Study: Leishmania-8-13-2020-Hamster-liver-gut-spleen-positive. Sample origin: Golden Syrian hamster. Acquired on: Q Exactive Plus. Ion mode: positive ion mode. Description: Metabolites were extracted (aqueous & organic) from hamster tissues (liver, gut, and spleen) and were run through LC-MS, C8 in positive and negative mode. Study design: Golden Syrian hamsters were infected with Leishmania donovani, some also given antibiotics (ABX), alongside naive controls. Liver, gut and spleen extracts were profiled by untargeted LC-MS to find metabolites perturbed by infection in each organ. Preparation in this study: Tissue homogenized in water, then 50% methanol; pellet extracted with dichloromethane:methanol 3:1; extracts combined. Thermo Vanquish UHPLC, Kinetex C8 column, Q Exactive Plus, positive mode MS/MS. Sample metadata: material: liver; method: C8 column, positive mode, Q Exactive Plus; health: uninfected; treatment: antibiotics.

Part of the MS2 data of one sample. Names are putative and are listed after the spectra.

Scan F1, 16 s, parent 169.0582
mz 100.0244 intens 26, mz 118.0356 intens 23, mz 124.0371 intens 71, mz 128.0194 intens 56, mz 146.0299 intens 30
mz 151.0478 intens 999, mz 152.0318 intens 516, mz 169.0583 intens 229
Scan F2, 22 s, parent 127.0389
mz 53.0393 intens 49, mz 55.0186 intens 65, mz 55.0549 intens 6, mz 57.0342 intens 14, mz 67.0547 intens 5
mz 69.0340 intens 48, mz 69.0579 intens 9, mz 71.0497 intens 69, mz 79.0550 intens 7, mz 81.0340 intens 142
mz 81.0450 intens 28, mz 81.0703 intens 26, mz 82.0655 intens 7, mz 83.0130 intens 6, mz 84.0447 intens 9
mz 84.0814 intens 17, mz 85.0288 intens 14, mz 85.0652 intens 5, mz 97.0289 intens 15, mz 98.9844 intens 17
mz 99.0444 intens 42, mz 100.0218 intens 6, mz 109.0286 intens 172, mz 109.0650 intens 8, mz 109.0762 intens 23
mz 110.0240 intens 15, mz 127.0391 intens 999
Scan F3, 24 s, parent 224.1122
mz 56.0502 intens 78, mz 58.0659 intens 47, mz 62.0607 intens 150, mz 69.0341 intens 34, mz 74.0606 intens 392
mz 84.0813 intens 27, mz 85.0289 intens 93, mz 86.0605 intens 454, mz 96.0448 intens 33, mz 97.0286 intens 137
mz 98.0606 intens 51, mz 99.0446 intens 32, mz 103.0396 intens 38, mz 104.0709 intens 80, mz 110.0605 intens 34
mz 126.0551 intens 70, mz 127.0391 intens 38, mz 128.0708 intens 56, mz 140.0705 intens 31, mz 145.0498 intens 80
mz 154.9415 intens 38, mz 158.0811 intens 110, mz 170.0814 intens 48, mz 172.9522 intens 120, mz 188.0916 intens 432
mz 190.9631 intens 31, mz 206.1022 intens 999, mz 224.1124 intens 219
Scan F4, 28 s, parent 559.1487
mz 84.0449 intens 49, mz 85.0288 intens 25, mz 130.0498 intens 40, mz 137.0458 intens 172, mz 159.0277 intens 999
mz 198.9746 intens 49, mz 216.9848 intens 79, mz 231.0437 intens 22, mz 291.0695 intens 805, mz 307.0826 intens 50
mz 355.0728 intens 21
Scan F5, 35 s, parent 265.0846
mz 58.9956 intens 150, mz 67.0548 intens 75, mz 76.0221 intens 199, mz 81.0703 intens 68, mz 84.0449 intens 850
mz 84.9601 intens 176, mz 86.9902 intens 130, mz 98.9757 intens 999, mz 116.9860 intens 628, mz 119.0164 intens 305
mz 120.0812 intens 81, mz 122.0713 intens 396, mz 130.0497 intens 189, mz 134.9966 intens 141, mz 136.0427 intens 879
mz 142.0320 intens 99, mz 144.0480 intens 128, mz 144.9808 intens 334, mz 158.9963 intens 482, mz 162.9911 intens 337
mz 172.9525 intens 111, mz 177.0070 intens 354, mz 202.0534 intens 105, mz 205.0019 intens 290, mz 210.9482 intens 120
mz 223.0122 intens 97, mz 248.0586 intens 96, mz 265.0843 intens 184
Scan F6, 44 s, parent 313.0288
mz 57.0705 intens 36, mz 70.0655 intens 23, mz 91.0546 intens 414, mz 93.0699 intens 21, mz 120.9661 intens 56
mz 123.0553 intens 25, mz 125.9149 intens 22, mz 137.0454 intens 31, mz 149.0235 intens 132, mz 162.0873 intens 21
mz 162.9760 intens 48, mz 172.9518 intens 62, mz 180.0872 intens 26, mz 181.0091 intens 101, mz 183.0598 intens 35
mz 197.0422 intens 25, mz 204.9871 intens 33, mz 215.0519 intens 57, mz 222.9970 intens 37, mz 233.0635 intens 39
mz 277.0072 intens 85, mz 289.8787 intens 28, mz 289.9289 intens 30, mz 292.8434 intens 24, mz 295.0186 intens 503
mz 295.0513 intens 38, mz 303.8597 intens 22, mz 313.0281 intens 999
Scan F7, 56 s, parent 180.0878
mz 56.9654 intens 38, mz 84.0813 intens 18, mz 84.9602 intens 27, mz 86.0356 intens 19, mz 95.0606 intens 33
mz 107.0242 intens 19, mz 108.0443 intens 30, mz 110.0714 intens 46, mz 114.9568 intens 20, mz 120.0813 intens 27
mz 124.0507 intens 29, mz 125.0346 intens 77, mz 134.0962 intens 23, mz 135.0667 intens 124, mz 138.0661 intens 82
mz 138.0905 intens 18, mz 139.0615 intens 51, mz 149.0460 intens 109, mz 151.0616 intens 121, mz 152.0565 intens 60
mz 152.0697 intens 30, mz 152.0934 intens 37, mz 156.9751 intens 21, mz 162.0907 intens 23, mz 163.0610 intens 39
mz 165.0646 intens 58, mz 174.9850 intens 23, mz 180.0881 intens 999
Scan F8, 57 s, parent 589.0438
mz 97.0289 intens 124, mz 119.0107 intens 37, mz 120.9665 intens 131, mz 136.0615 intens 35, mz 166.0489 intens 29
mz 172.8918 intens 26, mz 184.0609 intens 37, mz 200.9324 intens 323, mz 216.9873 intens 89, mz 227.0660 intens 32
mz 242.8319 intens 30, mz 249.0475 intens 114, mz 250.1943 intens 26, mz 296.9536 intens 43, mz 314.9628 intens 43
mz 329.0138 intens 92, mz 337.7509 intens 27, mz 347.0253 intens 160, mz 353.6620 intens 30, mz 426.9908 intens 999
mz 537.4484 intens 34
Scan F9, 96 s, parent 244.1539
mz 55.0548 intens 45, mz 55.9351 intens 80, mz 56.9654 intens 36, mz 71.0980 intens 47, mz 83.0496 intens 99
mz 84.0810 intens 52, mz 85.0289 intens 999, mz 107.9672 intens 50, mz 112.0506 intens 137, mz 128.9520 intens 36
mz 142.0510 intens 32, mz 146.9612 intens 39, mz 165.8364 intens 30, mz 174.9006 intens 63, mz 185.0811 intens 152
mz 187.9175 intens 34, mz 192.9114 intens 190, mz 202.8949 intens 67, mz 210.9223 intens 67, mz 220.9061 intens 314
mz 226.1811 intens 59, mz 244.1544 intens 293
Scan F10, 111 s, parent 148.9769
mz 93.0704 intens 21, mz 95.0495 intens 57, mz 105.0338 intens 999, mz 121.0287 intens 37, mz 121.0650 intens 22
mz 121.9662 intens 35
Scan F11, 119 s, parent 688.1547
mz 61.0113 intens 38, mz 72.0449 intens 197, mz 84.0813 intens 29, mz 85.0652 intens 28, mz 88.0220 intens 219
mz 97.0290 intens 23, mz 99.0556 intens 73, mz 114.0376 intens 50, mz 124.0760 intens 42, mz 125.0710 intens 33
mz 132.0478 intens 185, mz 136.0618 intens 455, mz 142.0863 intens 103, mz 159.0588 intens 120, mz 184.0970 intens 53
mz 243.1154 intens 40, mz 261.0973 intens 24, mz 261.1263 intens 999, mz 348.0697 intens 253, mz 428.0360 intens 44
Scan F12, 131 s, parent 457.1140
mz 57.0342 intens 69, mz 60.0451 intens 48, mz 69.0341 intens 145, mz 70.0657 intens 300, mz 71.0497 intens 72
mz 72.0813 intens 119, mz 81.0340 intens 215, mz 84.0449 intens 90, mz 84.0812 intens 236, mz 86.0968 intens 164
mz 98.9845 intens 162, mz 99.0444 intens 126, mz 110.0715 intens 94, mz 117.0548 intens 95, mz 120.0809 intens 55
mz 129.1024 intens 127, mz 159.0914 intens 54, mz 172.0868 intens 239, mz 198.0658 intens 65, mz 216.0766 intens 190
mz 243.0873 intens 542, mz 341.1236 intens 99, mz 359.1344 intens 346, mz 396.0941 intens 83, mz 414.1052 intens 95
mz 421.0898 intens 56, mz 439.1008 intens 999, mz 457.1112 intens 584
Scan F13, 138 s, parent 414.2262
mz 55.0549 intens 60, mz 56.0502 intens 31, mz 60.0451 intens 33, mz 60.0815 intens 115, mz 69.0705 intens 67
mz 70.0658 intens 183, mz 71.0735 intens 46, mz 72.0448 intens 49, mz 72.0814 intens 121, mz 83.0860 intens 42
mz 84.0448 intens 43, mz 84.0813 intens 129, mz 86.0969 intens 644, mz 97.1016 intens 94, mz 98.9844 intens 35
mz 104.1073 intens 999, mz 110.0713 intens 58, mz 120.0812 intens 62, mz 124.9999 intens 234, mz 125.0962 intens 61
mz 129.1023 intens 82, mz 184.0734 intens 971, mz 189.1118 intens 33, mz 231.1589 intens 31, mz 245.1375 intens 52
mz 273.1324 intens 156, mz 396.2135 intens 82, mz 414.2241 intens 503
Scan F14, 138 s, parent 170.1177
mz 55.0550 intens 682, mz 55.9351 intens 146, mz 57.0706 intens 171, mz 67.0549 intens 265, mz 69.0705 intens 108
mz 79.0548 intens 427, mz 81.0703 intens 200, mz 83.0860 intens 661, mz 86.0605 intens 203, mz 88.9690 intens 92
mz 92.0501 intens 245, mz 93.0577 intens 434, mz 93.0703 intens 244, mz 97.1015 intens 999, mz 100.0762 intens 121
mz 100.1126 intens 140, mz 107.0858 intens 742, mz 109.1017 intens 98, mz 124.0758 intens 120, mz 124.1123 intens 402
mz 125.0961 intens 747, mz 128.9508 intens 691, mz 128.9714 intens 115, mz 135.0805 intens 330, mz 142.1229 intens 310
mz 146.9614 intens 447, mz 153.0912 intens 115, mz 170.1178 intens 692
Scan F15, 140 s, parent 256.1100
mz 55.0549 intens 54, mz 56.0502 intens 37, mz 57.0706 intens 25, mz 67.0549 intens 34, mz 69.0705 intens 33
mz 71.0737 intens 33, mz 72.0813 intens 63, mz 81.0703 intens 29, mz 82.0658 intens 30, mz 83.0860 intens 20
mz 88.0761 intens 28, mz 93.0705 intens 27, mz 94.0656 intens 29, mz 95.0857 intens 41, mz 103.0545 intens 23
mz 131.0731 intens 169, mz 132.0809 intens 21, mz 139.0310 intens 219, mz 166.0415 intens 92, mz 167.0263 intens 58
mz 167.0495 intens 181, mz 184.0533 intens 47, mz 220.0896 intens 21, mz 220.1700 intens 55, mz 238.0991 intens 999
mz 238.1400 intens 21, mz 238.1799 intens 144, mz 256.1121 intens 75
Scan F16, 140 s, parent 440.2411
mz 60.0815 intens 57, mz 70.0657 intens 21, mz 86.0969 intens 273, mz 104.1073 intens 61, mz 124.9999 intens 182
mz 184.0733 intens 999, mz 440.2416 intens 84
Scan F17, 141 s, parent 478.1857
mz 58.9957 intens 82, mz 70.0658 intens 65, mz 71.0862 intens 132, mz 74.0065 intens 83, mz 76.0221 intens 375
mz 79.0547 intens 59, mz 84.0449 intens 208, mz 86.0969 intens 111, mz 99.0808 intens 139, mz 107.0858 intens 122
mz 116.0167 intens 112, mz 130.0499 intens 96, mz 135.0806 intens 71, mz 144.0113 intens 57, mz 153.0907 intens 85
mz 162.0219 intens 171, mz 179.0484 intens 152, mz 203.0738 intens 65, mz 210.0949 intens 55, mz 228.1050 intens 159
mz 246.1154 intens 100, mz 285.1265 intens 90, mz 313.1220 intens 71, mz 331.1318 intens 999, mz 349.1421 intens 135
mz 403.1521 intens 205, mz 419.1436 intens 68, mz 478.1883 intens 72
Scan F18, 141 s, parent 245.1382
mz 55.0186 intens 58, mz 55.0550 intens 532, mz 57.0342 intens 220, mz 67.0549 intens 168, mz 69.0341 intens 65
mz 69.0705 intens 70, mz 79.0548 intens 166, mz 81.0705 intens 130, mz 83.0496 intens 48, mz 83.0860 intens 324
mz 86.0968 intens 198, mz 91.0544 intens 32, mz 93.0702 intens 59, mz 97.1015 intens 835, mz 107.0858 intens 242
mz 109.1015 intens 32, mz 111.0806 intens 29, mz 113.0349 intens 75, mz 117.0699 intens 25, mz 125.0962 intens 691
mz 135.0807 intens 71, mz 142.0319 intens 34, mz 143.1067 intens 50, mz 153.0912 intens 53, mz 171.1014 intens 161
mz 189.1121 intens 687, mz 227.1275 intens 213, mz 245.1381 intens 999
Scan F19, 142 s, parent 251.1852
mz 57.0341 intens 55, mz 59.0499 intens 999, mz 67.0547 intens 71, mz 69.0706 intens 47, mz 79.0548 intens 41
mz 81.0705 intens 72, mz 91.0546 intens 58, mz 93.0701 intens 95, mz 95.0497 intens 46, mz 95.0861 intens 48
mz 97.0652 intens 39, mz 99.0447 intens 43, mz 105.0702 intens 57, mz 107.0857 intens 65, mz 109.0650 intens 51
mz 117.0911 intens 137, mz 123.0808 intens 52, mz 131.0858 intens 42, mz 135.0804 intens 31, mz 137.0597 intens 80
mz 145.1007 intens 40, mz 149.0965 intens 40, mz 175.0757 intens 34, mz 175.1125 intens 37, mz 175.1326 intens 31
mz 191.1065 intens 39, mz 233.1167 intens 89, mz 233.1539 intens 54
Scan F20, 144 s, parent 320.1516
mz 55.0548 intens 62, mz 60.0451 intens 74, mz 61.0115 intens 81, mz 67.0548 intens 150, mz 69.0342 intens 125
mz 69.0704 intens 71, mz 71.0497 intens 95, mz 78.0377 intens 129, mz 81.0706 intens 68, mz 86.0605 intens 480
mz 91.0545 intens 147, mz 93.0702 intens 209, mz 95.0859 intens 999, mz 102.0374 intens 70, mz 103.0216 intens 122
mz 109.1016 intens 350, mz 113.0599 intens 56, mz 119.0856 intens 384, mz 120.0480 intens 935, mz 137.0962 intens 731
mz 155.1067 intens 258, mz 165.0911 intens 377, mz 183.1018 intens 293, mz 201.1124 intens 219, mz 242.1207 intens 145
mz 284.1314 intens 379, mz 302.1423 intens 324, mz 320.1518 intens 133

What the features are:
F1 (169.0582): Best structure, with high confidence: Glutamine, NC(=O)CCC(N)C(=O)O (C5H10N2O3, [M+Na]+).
Peaks: m/z 169.0583 precursor | m/z 152.0318 C5H7NNaO3+ | m/z 151.0478 C5H8N2NaO2+ | m/z 124.0371 C4H7NNaO2+
Candidates for C5H10N2O3 [M+Na]+, with the chance of each: Glutamine, NC(=O)CCC(N)C(=O)O 93% | other 7%
F2 (127.0389): Level 3: related to the [M+H]+ ion of 4-Hydroxy-2,5-Dimethylfuran-3(2h)-One, CC1=C(O)C(=O)C(C)O1, with -H2 (-2.0157 Da). So [M+H]+ of C6H6O3. Treat the relationship as a lead only.
Peaks: m/z 127.0391 precursor | m/z 109.0286 C6H5O2+ | m/z 99.0444 C5H7O2+ | m/z 85.0288 C4H5O2+ | m/z 81.0340 C5H5O+ | m/z 71.0497 C4H7O+ | m/z 69.0340 C4H5O+ | m/z 57.0342 C3H5O+ | m/z 55.0549 C4H7+ | m/z 55.0186 C3H3O+ | m/z 53.0393 C4H5+
F3 (224.1122): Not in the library, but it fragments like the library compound (CC(NC(C=O)C(O)C(O)C(O)CO)C(O)O) offset by -30.0106 = -CH2O. Ion C8H18NO6+, neutral C8H17NO6. The scaffold is a hypothesis.
Peaks: m/z 224.1124 precursor | m/z 206.1022 C8H16NO5+ | m/z 188.0916 C8H14NO4+ | m/z 170.0814 C8H12NO3+ | m/z 158.0811 C7H12NO3+ | m/z 140.0705 C7H10NO2+ | m/z 128.0708 C6H10NO2+ | m/z 127.0391 C6H7O3+ | m/z 126.0551 C6H8NO2+ | m/z 110.0605 C6H8NO+ | m/z 104.0709 C4H10NO2+ | m/z 103.0396 C4H7O3+ | m/z 99.0446 C5H7O2+ | m/z 98.0606 C5H8NO+ | m/z 97.0286 C5H5O2+ | m/z 86.0605 C4H8NO+ | m/z 85.0289 C4H5O2+ | m/z 74.0606 C3H8NO+ | m/z 69.0341 C4H5O+ | m/z 62.0607 C2H8NO+
F4 (559.1487): Ion formula C20H24N8NaO10+; adduct and structure open.
Peaks: m/z 216.9848 C4HN4O7+ | m/z 137.0458 C5H5N4O+ | m/z 130.0498 C5H8NO3+ | m/z 84.0449 C4H6NO+
F5 (265.0846): Ion C9H17N2O5S+, likely [M+H]+ of C9H16N2O5S; structure open.
Peaks: m/z 265.0843 precursor | m/z 248.0586 C9H14NO5S+ | m/z 202.0534 C8H12NO3S+ | m/z 144.0480 C6H10NOS+ | m/z 142.0320 C6H8NOS+ | m/z 136.0427 C4H10NO2S+ | m/z 130.0497 C5H8NO3+ | m/z 120.0812 C8H10N+ | m/z 119.0164 C4H7O2S+ | m/z 98.9757 H3O4S+ | m/z 86.9902 C3H3OS+ | m/z 84.0449 C4H6NO+ | m/z 81.0703 C6H9+ | m/z 76.0221 C2H6NS+ | m/z 67.0548 C5H7+ | m/z 58.9956 C2H3S+
Candidates for C9H16N2O5S [M+H]+, with the chance of each: COC(=O)C(CS)NC(=O)CCC(N)C(=O)O (in silico) 20% | other 80%
F6 (313.0288): Ion C7H15NaO10P+, likely [M+Na]+ of C7H15O10P; structure open.
Peaks: m/z 313.0281 precursor | m/z 295.0186 C7H13NaO9P+ | m/z 233.0635 C7H14NaO7+ | m/z 215.0519 C7H12NaO6+ | m/z 204.9871 C4H7NaO6P+ | m/z 137.0454 C4H9O5+ | m/z 93.0699 C7H9+ | m/z 91.0546 C7H7+ | m/z 57.0705 C4H9+
Candidates for C7H15O10P [M+Na]+, with the chance of each: Sedoheptulose 7-phosphate, O=C(CO)C(O)C(O)C(O)C(O)COP(=O)(O)O 36% | O=P(O)(O)OCC1OC(O)(CO)C(O)C(O)C1O 13% | glycero-manno-heptose 7-phosphate, O=P(O)(O)OCC(O)C1OC(O)C(O)C(O)C1O 7% | O=P(O)(O)OC1C(O)OC(C(O)CO)C(O)C1O 6% | O=P(O)(O)OCC(O)C1OC(O)(CO)C(O)C1O 5% | other 33%
F7 (180.0878): Ion formula C7H10N5O+; adduct and structure open.
Peaks: m/z 180.0881 precursor | m/z 165.0646 C6H7N5O+• | m/z 163.0610 C7H7N4O+ | m/z 152.0934 C6H10N5+ | m/z 152.0697 C6H8N4O+• | m/z 152.0565 C5H6N5O+ | m/z 151.0616 C6H7N4O+ | m/z 149.0460 C6H5N4O+ | m/z 139.0615 C5H7N4O+ | m/z 138.0905 C6H10N4+• | m/z 138.0661 C6H8N3O+ | m/z 135.0667 C6H7N4+ | m/z 124.0507 C5H6N3O+ | m/z 110.0714 C5H8N3+ | m/z 107.0242 C5H3N2O+ | m/z 95.0606 C5H7N2+ | m/z 84.0813 C5H10N+
F8 (589.0438): Uridine diphosphate glucose, C15H24N2O17P2, [M+Na]+, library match (level 2). SMILES O(CC1OC(n2ccc(=O)[nH]c2=O)C(O)C1O)P(=O)(O)OP(=O)(O)OC1OC(CO)C(O)C(O)C1O Isomers are not excluded.
Peaks: m/z 227.0660 C9H11N2O5+ | m/z 184.0609 C8H10NO4+ | m/z 119.0107 C5H4NaO2+ | m/z 97.0289 C5H5O2+
F9 (244.1539): Ion formula C12H22NO4+; adduct and structure open. Confidence 1.00.
Peaks: m/z 244.1544 precursor | m/z 185.0811 C9H13O4+ | m/z 85.0289 C4H5O2+ | m/z 84.0810 C5H10N+ | m/z 83.0496 C5H7O+ | m/z 55.0548 C4H7+
F10 (148.9769): Unassigned.
F11 (688.1547): Best structure, with high confidence: 3'-Dephosphocoenzyme A, CC(C)(COP(=O)(O)OP(=O)(O)OCC1OC(n2cnc3c(N)ncnc32)C(O)C1O)C(O)C(=O)NCCC(=O)NCCS (C21H35N7O13P2S, [M+H]+). Class: Purine nucleotides.
Peaks: m/z 159.0588 C6H11N2OS+ | m/z 136.0618 C5H6N5+ protonated adenine | m/z 132.0478 C5H10NOS+ (*CCC(=O)NCCS) | m/z 124.0760 C7H10NO+ | m/z 114.0376 C5H8NS+ | m/z 99.0556 C4H7N2O+ | m/z 88.0220 C3H6NS+ | m/z 72.0449 C3H6NO+
Candidates for C21H35N7O13P2S [M+H]+, with the chance of each: 3'-Dephosphocoenzyme A, CC(C)(COP(=O)(O)OP(=O)(O)OCC1OC(n2cnc3c(N)ncnc32)C(O)C1O)C(O)C(=O)NCCC(=O)NCCS 96% | other 4%
F12 (457.1140): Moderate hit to flavin mononucleotide, Cc1cc2nc3c(=O)[nH]c(=O)nc-3n(CC(O)C(O)C(O)COP(=O)(O)O)c2cc1C; C17H21N4O9P as [M+H]+. The formula is firmer than the structure.
Peaks: m/z 457.1112 precursor | m/z 439.1008 C17H20N4O8P+ | m/z 421.0898 C17H18N4O7P+ | m/z 414.1052 C16H21N3O8P+ | m/z 396.0941 C16H19N3O7P+ | m/z 359.1344 C17H19N4O5+ | m/z 216.0766 C11H10N3O2+ | m/z 172.0868 C10H10N3+ | m/z 117.0548 C5H9O3+ | m/z 99.0444 C5H7O2+ | m/z 98.9845 H4O4P+ | m/z 84.0812 C5H10N+ | m/z 81.0340 C5H5O+ | m/z 72.0813 C4H10N+ | m/z 71.0497 C4H7O+ | m/z 70.0657 C4H8N+ | m/z 69.0341 C4H5O+ | m/z 57.0342 C3H5O+
F13 (414.2262): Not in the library, but it fragments like LPC 10:0 offset by +1.9793 = +O -CH2. Likely C17H36NO8P, observed as [M+H]+. The scaffold is a hypothesis.
Peaks: m/z 414.2241 precursor | m/z 396.2135 C17H35NO7P+ | m/z 231.1589 C12H23O4+ | m/z 184.0734 C5H15NO4P+ | m/z 125.0962 C8H13O+ | m/z 124.9999 C2H6O4P+ | m/z 104.1073 C5H14NO+ | m/z 86.0969 C5H12N+ | m/z 84.0813 C5H10N+ | m/z 72.0814 C4H10N+ | m/z 72.0448 C3H6NO+ | m/z 70.0658 C4H8N+ | m/z 60.0815 C3H10N+ | m/z 60.0451 C2H6NO+
F14 (170.1177): Ion formula C9H16NO2+; adduct and structure open.
Peaks: m/z 170.1178 precursor | m/z 153.0912 C9H13O2+ | m/z 142.1229 C8H16NO+ | m/z 135.0805 C9H11O+ | m/z 125.0961 C8H13O+ | m/z 124.1123 C8H14N+ | m/z 124.0758 C7H10NO+ | m/z 109.1017 C8H13+ | m/z 107.0858 C8H11+ | m/z 100.1126 C6H14N+ | m/z 100.0762 C5H10NO+ | m/z 97.1015 C7H13+ | m/z 93.0703 C7H9+ | m/z 93.0577 C6H7N+• | m/z 92.0501 C6H6N+ | m/z 86.0605 C4H8NO+ | m/z 83.0860 C6H11+ | m/z 81.0703 C6H9+ | m/z 79.0548 C6H7+ | m/z 69.0705 C5H9+ | m/z 67.0549 C5H7+ | m/z 57.0706 C4H9+ | m/z 55.0550 C4H7+
F15 (256.1100): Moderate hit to Radafaxine, CC1NC(C)(C)COC1(O)c1cccc(Cl)c1; C13H18ClNO2 as [M+H]+. The formula is firmer than the structure.
Peaks: m/z 256.1121 precursor | m/z 238.0991 C13H17ClNO+ | m/z 220.0896 C13H15ClN+ | m/z 184.0533 C9H11ClNO+ | m/z 167.0495 C9H10ClN+• | m/z 167.0263 C9H8ClO+ | m/z 166.0415 C9H9ClN+ | m/z 139.0310 C8H8Cl+ | m/z 132.0809 C9H10N+ | m/z 131.0731 C9H9N+• | m/z 103.0545 C8H7+ | m/z 72.0813 C4H10N+ | m/z 56.0502 C3H6N+ | m/z 55.0549 C4H7+
F16 (440.2411): Lipid PC 11:0 (C19H38NO8P, [M+H]+); chains and positions are not fixed.
Peaks: m/z 440.2416 precursor | m/z 184.0733 C5H15NO4P+ | m/z 124.9999 C2H6O4P+ | m/z 104.1073 C5H14NO+ | m/z 86.0969 C5H12N+ | m/z 60.0815 C3H10N+
F17 (478.1857): Ion C19H32N3O9S+, likely [M+H]+ of C19H31N3O9S; structure open. Class: Carboxylic acids and derivatives.
Peaks: m/z 478.1883 precursor | m/z 403.1521 C17H27N2O7S+ | m/z 349.1421 C14H25N2O6S+ | m/z 331.1318 C14H23N2O5S+ | m/z 313.1220 C14H21N2O4S+ | m/z 285.1265 C13H21N2O3S+ | m/z 246.1154 C11H20NO3S+ | m/z 228.1050 C11H18NO2S+ | m/z 210.0949 C11H16NOS+ | m/z 203.0738 C9H15O3S+ | m/z 179.0484 C5H11N2O3S+ | m/z 162.0219 C5H8NO3S+ | m/z 153.0907 C9H13O2+ | m/z 144.0113 C5H6NO2S+ | m/z 135.0806 C9H11O+ | m/z 130.0499 C5H8NO3+ | m/z 116.0167 C4H6NOS+ | m/z 107.0858 C8H11+ | m/z 99.0808 C6H11O+ | m/z 86.0969 C5H12N+ | m/z 84.0449 C4H6NO+ | m/z 79.0547 C6H7+ | m/z 76.0221 C2H6NS+ | m/z 74.0065 C2H4NS+ | m/z 71.0862 C5H11+ | m/z 70.0658 C4H8N+ | m/z 58.9957 C2H3S+
Candidates for C19H31N3O9S [M+H]+, with the chance of each: CCCCCC(=O)C(CC(=O)O)SCC(NC(=O)CCC(N)C(=O)O)C(=O)NCC(=O)O (in silico) 5% | NC(CCC(=O)NC(CSC1CC(=O)OC1CCCCCO)C(=O)NCC(=O)O)C(=O)O (in silico) 4% | CCCCCC(=O)CC(SCC(NC(=O)CCC(N)C(=O)O)C(=O)NCC(=O)O)C(=O)O (in silico) 3% | other 88%
F18 (245.1382): Formula only (level 4): C12H20O5, [M+H]+.
Peaks: m/z 245.1381 precursor | m/z 227.1275 C12H19O4+ | m/z 189.1121 C9H17O4+ | m/z 171.1014 C9H15O3+ | m/z 153.0912 C9H13O2+ | m/z 143.1067 C8H15O2+ | m/z 135.0807 C9H11O+ | m/z 125.0962 C8H13O+ | m/z 107.0858 C8H11+ | m/z 97.1015 C7H13+ | m/z 93.0702 C7H9+ | m/z 83.0860 C6H11+ | m/z 83.0496 C5H7O+ | m/z 81.0705 C6H9+ | m/z 79.0548 C6H7+ | m/z 69.0705 C5H9+ | m/z 69.0341 C4H5O+ | m/z 67.0549 C5H7+ | m/z 57.0342 C3H5O+ | m/z 55.0550 C4H7+ | m/z 55.0186 C3H3O+
F19 (251.1852): Ion C12H27O5+, likely [M+H]+ of C12H26O5; structure open. Confidence 0.95.
Peaks: m/z 131.0858 C10H11+ | m/z 123.0808 C8H11O+ | m/z 117.0911 C6H13O2+ | m/z 109.0650 C7H9O+ | m/z 107.0857 C8H11+ | m/z 105.0702 C8H9+ | m/z 99.0447 C5H7O2+ | m/z 95.0861 C7H11+ | m/z 95.0497 C6H7O+ | m/z 93.0701 C7H9+ | m/z 91.0546 C7H7+ | m/z 81.0705 C6H9+ | m/z 79.0548 C6H7+ | m/z 69.0706 C5H9+ | m/z 67.0547 C5H7+ | m/z 59.0499 C3H7O+ | m/z 57.0341 C3H5O+
Candidates for C12H26O5 [M+H]+, with the chance of each: Tetrapropylene glycol, CC(O)COC(C)COC(C)COC(C)CO 48% | CC(O)COCC(C)OC(C)COCC(C)O 5% | 1-[2-[2-(2-hydroxypropoxy)propoxy]propoxy]propan-2-ol, CC(O)COCC(C)OCC(C)OCC(C)O 4% | CC(O)COC(C)COCC(C)OCC(C)O 4% | other 39%
F20 (320.1516): Ion C14H26NO5S+, likely [M+H]+ of C14H25NO5S; structure open. Confidence 0.92.
Peaks: m/z 320.1518 precursor | m/z 302.1423 C14H24NO4S+ | m/z 284.1314 C14H22NO3S+ | m/z 242.1207 C12H20NO2S+ | m/z 201.1124 C10H17O4+ | m/z 183.1018 C10H15O3+ | m/z 165.0911 C10H13O2+ | m/z 155.1067 C9H15O2+ | m/z 137.0962 C9H13O+ | m/z 120.0480 C4H10NOS+ | m/z 119.0856 C9H11+ | m/z 113.0599 C6H9O2+ | m/z 109.1016 C8H13+ | m/z 103.0216 C4H7OS+ | m/z 102.0374 C4H8NS+ | m/z 95.0859 C7H11+ | m/z 93.0702 C7H9+ | m/z 91.0545 C7H7+ | m/z 86.0605 C4H8NO+ | m/z 81.0706 C6H9+ | m/z 78.0377 C2H8NS+ | m/z 71.0497 C4H7O+ | m/z 69.0704 C5H9+ | m/z 69.0342 C4H5O+ | m/z 67.0548 C5H7+ | m/z 61.0115 C2H5S+ | m/z 60.0451 C2H6NO+ | m/z 55.0548 C4H7+
